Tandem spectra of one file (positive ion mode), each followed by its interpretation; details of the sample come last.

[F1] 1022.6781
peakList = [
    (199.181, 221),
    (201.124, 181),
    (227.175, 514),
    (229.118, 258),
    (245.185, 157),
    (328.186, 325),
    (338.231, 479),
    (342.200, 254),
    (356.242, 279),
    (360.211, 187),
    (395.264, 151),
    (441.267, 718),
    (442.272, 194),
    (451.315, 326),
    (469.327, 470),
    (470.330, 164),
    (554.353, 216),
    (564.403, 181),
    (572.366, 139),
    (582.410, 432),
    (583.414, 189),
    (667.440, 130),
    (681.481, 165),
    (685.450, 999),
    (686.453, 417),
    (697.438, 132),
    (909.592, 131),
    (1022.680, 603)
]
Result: Tentative: Surfactin B (C52H91N7O13, [M+H]+), CC(C)CCCCCCCCC1CC(=O)NC(CCC(=O)O)C(=O)NC(CC(C)C)C(=O)NC(CC(C)C)C(=O)NC(C(C)C)C(=O)NC(CC(=O)O)C(=O)NC(CC(C)C)C(=O)NC(CC(C)C)C(=O)O1, or a close isomer. Chain, branch and double-bond positions are not determined. Belongs to Peptidomimetics. Retention time: 7.6 min.
Fragment ions: 227.175 = C12H23N2O2+ | 1022.680 = C52H92N7O13+ precursor

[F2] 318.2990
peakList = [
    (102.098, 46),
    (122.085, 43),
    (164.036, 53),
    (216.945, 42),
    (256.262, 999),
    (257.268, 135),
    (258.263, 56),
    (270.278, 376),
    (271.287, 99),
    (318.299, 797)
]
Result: Composition C18H40NO3+; not identified further. (p = 0.99). Retention time: 5.6 min.
Fragment ions: 256.262 = C16H34NO+ (loss of C2H6O2) | 270.278 = C17H36NO+ (loss of CH4O2) | 318.299 = C18H40NO3+ precursor
Candidates for C18H39NO3 [M+H]+, with the chance of each: N,N-bis(2-hydroxyethyl)tetradecan-1-amine oxide, CCCCCCCCCCCCCC[N+]([O-])(CCO)CCO (0.14) | something else (0.86)

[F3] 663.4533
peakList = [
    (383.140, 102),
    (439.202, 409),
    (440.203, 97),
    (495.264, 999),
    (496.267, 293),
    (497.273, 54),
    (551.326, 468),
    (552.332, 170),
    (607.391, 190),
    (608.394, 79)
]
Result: Tris(2,4-di-tert-butylphenyl)phosphate, C42H63O4P, [M+H]+, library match (level 2). SMILES CC(C)(C)c1ccc(OP(=O)(Oc2ccc(C(C)(C)C)cc2C(C)(C)C)Oc2ccc(C(C)(C)C)cc2C(C)(C)C)c(C(C)(C)C)c1. Retention time: 10.2 min.
Fragment ions: 383.140 = C22H24O4P+ | 439.202 = C26H32O4P+ | 495.264 = C30H40O4P+ | 551.326 = C34H48O4P+ | 607.391 = C38H56O4P+ (loss of C4H8)

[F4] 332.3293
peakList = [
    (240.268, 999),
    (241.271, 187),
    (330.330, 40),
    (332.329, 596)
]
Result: [M]+ of C23H42N: Benzyl-dimethyl-tetradecylammonium, CCCCCCCCCCCCCC[N+](C)(C)Cc1ccccc1, or an isomer much like it. Likely class: Benzene and substituted derivatives. (p = 0.93). Retention time: 6.5 min.
Fragment ions: 240.268 = C16H34N+ (loss of C7H8) | 332.329 = C23H42N+ precursor
Candidates for C23H42N [M]+, with the chance of each: Benzyl-dimethyl-tetradecylammonium, CCCCCCCCCCCCCC[N+](C)(C)Cc1ccccc1 (0.93) | something else (0.07)

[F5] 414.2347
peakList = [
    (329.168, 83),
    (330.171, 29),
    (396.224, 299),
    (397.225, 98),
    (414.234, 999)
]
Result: Ion C21H33N3NaO4+, likely [M+Na]+ of C21H33N3O4; structure open. Likely class: Benzene and substituted derivatives. This ion alone may not settle the call. (p = 0.92). Retention time: 5.7 min.
Fragment ions: 396.224 = C21H31N3NaO3+ (loss of H2O) | 414.234 = C21H33N3NaO4+ precursor

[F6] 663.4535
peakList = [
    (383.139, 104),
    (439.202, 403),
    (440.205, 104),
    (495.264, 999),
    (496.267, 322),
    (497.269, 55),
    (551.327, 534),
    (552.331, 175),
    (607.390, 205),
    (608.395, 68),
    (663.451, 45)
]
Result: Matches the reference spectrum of Tris(2,4-di-tert-butylphenyl)phosphate. Formula C42H63O4P, ion [M+H]+, structure CC(C)(C)c1ccc(OP(=O)(Oc2ccc(C(C)(C)C)cc2C(C)(C)C)Oc2ccc(C(C)(C)C)cc2C(C)(C)C)c(C(C)(C)C)c1. Compound class: Organic acids and derivatives / Organic phosphoric acids and derivatives. Retention time: 10.2 min.
Fragment ions: 383.139 = C22H24O4P+ | 439.202 = C26H32O4P+ | 495.264 = C30H40O4P+ | 551.327 = C34H48O4P+ | 607.390 = C38H56O4P+ (loss of C4H8) | 663.451 = C42H64O4P+ precursor

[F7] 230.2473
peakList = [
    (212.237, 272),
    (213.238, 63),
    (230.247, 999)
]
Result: Ion C14H32NO+, likely [M+H]+ of C14H31NO; structure open. (p = 0.97). Retention time: 4.9 min.
Fragment ions: 212.237 = C14H30N+ (loss of H2O) | 230.247 = C14H32NO+ precursor

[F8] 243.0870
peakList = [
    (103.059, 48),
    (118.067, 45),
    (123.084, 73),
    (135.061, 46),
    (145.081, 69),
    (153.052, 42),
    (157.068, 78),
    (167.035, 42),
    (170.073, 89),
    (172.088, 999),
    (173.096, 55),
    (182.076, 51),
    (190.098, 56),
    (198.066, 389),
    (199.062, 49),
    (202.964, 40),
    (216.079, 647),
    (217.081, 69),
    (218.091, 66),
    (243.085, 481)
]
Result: lumichrome, C12H10N4O2, [M+H]+, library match (level 2). SMILES c1c(C)c(C)cc2nc3c(O)nc(O)nc3nc12. Compound class: Organoheterocyclic compounds / Pteridines and derivatives. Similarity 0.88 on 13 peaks. Retention time: 3.3 min.
Fragment ions: 118.067 = C8H8N+ | 172.088 = C10H10N3+ (loss of C2HNO2) | 198.066 = C11H8N3O+ (loss of CH3NO) | 216.079 = C11H10N3O2+ (loss of HCN)

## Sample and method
Source: Bacillus subtilis
Instrument: maXis
Strain: EA-CB0015
Genotype: morphotype T
Project: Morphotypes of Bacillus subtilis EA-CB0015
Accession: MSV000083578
